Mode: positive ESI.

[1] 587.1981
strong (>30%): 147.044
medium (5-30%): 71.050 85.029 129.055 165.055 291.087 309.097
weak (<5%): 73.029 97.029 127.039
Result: Composition C26H35O15+; not identified further. It comes off at 324 s.
Fragment ions: 309.097 = C15H17O7+ | 291.087 = C15H15O6+ | 165.055 = C9H9O3+ | 147.044 = C9H7O2+ | 129.055 = C6H9O3+ | 85.029 = C4H5O2+ | 71.050 = C4H7O+

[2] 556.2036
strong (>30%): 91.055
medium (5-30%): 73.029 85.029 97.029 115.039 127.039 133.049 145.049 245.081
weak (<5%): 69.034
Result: C25H34NO13+; most likely C25H30O13 as [M+NH4]+. No structure assigned. It comes off at 334 s.
Fragment ions: 245.081 = C14H13O4+ | 145.049 = C6H9O4+ | 133.049 = C5H9O4+ | 127.039 = C6H7O3+ | 115.039 = C5H7O3+ | 97.029 = C5H5O2+ | 91.055 = C7H7+ | 85.029 = C4H5O2+ | 73.029 = C3H5O2+
Candidates for C25H30O13 [M+NH4]+, with the chance of each: O=C(OCc1ccccc1)c1cc(O)ccc1OC1OC(COC2OCC(O)C(O)C2O)C(O)C(O)C1O (in silico) (0.08) | O=C(OCc1ccccc1)c1c(O)cccc1OC1OC(COC2OCC(O)C(O)C2O)C(O)C(O)C1O (in silico) (0.05) | O=C(OCc1ccccc1)c1ccc(OC2OC(COC3OCC(O)C(O)C3O)C(O)C(O)C2O)cc1O (0.04) | not listed (0.83)

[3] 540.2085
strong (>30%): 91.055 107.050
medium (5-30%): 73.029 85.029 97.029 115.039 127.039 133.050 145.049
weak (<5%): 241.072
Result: C25H34NO12+; most likely C25H30O12 as [M+NH4]+. No structure assigned. It comes off at 326 s.
Fragment ions: 145.049 = C6H9O4+ | 133.050 = C5H9O4+ | 127.039 = C6H7O3+ | 115.039 = C5H7O3+ | 107.050 = C7H7O+ | 97.029 = C5H5O2+ | 91.055 = C7H7+ | 85.029 = C4H5O2+ | 73.029 = C3H5O2+

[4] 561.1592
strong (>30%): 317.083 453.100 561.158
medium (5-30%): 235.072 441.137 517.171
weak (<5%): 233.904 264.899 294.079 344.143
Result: C25H30NaO13+; most likely C25H30O13 as [M+Na]+. No structure assigned. It comes off at 331 s.
Fragment ions: 561.158 = precursor | 453.100 = C18H22NaO12+ (loss of C7H8O) | 441.137 = C18H26NaO11+ (loss of C7H4O2) | 235.072 = C14H12NaO2+

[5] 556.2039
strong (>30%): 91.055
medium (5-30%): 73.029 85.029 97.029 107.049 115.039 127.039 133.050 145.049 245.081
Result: C25H34NO13+; most likely C25H30O13 as [M+NH4]+. No structure assigned. It comes off at 330 s.
Fragment ions: 245.081 = C14H13O4+ | 145.049 = C6H9O4+ | 133.050 = C5H9O4+ | 127.039 = C6H7O3+ | 115.039 = C5H7O3+ | 107.049 = C7H7O+ | 97.029 = C5H5O2+ | 91.055 = C7H7+ | 85.029 = C4H5O2+ | 73.029 = C3H5O2+
Candidates for C25H30O13 [M+NH4]+, with the chance of each: O=C(OCc1ccccc1)c1cc(O)ccc1OC1OC(COC2OCC(O)C(O)C2O)C(O)C(O)C1O (in silico) (0.08) | O=C(OCc1ccccc1)c1c(O)cccc1OC1OC(COC2OCC(O)C(O)C2O)C(O)C(O)C1O (in silico) (0.05) | O=C(OCc1ccccc1)c1ccc(OC2OC(COC3OCC(O)C(O)C3O)C(O)C(O)C2O)cc1O (0.04) | not listed (0.83)

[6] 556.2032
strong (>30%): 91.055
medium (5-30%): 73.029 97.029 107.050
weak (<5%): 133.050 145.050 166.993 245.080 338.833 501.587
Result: C25H34NO13+; most likely C25H30O13 as [M+NH4]+. No structure assigned. It comes off at 325 s.
Fragment ions: 245.080 = C14H13O4+ | 107.050 = C7H7O+ | 97.029 = C5H5O2+ | 91.055 = C7H7+ | 73.029 = C3H5O2+
Candidates for C25H30O13 [M+NH4]+, with the chance of each: O=C(OCc1ccccc1)c1cc(O)ccc1OC1OC(COC2OCC(O)C(O)C2O)C(O)C(O)C1O (in silico) (0.08) | O=C(OCc1ccccc1)c1c(O)cccc1OC1OC(COC2OCC(O)C(O)C2O)C(O)C(O)C1O (in silico) (0.05) | O=C(OCc1ccccc1)c1ccc(OC2OC(COC3OCC(O)C(O)C3O)C(O)C(O)C2O)cc1O (0.04) | not listed (0.83)

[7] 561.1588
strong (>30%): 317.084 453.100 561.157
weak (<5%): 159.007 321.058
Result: C25H30NaO13+; most likely C25H30O13 as [M+Na]+. No structure assigned. It comes off at 334 s.
Fragment ions: 561.157 = precursor | 453.100 = C18H22NaO12+ (loss of C7H8O) | 317.084 = C11H18NaO9+

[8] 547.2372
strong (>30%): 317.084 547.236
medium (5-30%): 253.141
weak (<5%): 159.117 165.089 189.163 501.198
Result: C23H40NaO13+; most likely C23H40O13 as [M+Na]+. No structure assigned. Another ion of the same compound would help confirm this. It comes off at 334 s.
Fragment ions: 547.236 = precursor | 317.084 = C11H18NaO9+ | 253.141 = C12H22NaO4+

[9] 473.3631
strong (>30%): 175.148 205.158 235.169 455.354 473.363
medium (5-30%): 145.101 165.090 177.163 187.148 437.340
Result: Composition C30H49O4+; not identified further. Class: Prenol lipids. It comes off at 329 s.
Fragment ions: 473.363 = precursor | 235.169 = C15H23O2+ | 205.158 = C14H21O+ | 187.148 = C14H19+ | 177.163 = C13H21+ | 175.148 = C13H19+ | 165.090 = C10H13O2+ | 145.101 = C11H13+

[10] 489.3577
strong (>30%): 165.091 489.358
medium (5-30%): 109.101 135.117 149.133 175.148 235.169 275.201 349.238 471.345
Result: Composition C30H49O5+; not identified further. It comes off at 329 s.
Fragment ions: 489.358 = precursor | 349.238 = C21H33O4+ (loss of C9H16O) | 275.201 = C18H27O2+ | 235.169 = C15H23O2+ | 175.148 = C13H19+ | 165.091 = C10H13O2+ | 149.133 = C11H17+ | 135.117 = C10H15+ | 109.101 = C8H13+

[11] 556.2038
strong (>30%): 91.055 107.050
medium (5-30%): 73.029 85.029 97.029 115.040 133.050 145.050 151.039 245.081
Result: C25H34NO13+; most likely C25H30O13 as [M+NH4]+. No structure assigned. It comes off at 331 s.
Fragment ions: 245.081 = C14H13O4+ | 151.039 = C8H7O3+ | 145.050 = C6H9O4+ | 133.050 = C5H9O4+ | 115.040 = C5H7O3+ | 107.050 = C7H7O+ | 97.029 = C5H5O2+ | 91.055 = C7H7+ | 85.029 = C4H5O2+ | 73.029 = C3H5O2+
Candidates for C25H30O13 [M+NH4]+, with the chance of each: O=C(OCc1ccccc1)c1cc(O)ccc1OC1OC(COC2OCC(O)C(O)C2O)C(O)C(O)C1O (in silico) (0.08) | O=C(OCc1ccccc1)c1c(O)cccc1OC1OC(COC2OCC(O)C(O)C2O)C(O)C(O)C1O (in silico) (0.05) | O=C(OCc1ccccc1)c1ccc(OC2OC(COC3OCC(O)C(O)C3O)C(O)C(O)C2O)cc1O (0.04) | not listed (0.83)

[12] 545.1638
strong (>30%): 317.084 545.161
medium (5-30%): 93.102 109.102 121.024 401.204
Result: Composition C25H30NaO12+; not identified further. It comes off at 327 s.
Fragment ions: 545.161 = precursor | 317.084 = C11H18NaO9+ | 109.102 = C8H13+
Candidates for C25H30O12 [M+Na]+, with the chance of each: Lysidiside l, Oc1ccc(C=Cc2cc(O)cc(OC3OC(COC4OCC(O)C(O)C4O)C(O)C(O)C3O)c2)cc1 (0.14) | Lysidiside m, OCC1OC(OC2C(Oc3cc(O)cc(C=Cc4ccc(O)cc4)c3)OCC(O)C2O)C(O)C(O)C1O (0.05) | O=C(OC1C(O)C(COC2OCC(O)C(O)C2O)OC(OCc2ccccc2)C1O)c1ccc(O)cc1 (0.05) | not listed (0.76)

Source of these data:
Sample origin: Neolitsea sericea
MS platform: Orbitrap Fusion
Setting: botanical garden, adult live plants
Material: leaf
Project: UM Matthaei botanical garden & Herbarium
